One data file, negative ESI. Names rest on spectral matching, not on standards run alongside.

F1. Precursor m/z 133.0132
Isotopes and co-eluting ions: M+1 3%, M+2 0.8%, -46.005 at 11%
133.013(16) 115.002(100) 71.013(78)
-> Composition C4H5O5-; not identified further. RT 890 s. CE 30.
Assigned peaks: 71.013: C3H3O2- (loss of CH2O3); 115.002: C4H3O4- (loss of H2O); 133.013: C4H5O5- (precursor)

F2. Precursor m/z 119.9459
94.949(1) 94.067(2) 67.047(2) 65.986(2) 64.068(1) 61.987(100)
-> Unknown. RT 893 s. CE 30.

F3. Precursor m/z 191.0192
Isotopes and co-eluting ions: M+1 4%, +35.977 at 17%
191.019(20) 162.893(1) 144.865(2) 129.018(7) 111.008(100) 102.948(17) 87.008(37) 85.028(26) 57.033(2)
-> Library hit: Citric acid; C6H8O7; [M-H]-; O=C(O)CC(O)(CC(=O)O)C(=O)O. (Carboxylic acids and derivatives). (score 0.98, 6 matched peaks). RT 893 s. CE 30.
Assigned peaks: 57.033: C3H5O- (loss of C3H2O6); 85.028: C4H5O2- (loss of C2H2O5); 87.008: C3H3O3- (loss of C3H4O4); 111.008: C5H3O3- (loss of CH4O4); 129.018: C5H5O4- (loss of CH2O3); 191.019: C6H7O7- (precursor)

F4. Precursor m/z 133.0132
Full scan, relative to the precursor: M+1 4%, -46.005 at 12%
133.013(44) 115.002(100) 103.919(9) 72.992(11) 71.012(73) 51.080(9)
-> Composition C4H5O5-; not identified further. RT 894 s. CE 30.
Assigned peaks: 71.012: C3H3O2- (loss of CH2O3); 72.992: C2HO3- (loss of C2H4O2); 115.002: C4H3O4- (loss of H2O); 133.013: C4H5O5- (precursor)

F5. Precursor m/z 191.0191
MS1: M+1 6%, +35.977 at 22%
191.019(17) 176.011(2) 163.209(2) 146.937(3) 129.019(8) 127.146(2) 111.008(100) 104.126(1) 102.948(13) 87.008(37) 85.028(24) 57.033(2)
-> Putatively Citric acid (C6H8O7, [M-H]-): O=C(O)CC(O)(CC(=O)O)C(=O)O. Class: Carboxylic acids and derivatives. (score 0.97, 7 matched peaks). RT 896 s. CE 30.
Assigned peaks: 57.033: C3H5O- (loss of C3H2O6); 85.028: C4H5O2- (loss of C2H2O5); 87.008: C3H3O3- (loss of C3H4O4); 111.008: C5H3O3- (loss of CH4O4); 129.019: C5H5O4- (loss of CH2O3); 191.019: C6H7O7- (precursor)

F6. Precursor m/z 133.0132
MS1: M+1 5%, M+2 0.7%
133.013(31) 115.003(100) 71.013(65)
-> Composition C4H5O5-; not identified further. RT 897 s. CE 30.
Assigned peaks: 71.013: C3H3O2- (loss of CH2O3); 115.003: C4H3O4- (loss of H2O); 133.013: C4H5O5- (precursor)

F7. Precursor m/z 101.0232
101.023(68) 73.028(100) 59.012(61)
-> Composition C4H5O3-; not identified further. RT 899 s. CE 30.
Assigned peaks: 59.012: C2H3O2- (loss of C2H2O); 73.028: C3H5O2- (loss of CO); 101.023: C4H5O3- (precursor)

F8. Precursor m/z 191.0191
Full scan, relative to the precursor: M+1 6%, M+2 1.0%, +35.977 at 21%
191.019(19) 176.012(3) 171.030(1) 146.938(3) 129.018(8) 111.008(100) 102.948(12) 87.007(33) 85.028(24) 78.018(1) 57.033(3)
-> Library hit: Citric acid; C6H8O7; [M-H]-; OC(=O)CC(O)(CC(=O)O)C(=O)O. No standard was run, so an isomer is possible. Belongs to Organic acids and derivatives / Carboxylic acids and derivatives. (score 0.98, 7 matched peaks). RT 900 s. CE 30.
Assigned peaks: 57.033: C3H5O- (loss of C3H2O6); 85.028: C4H5O2- (loss of C2H2O5); 87.007: C3H3O3- (loss of C3H4O4); 111.008: C5H3O3- (loss of CH4O4); 129.018: C5H5O4- (loss of CH2O3); 191.019: C6H7O7- (precursor)

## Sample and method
Source: Arabidopsis thaliana
Instrument: Thermo Q Exactive HF hybrid Orbitrap
Sample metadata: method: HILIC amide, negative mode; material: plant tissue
Project: Arabidopsis Nit1 knockout metabolomics
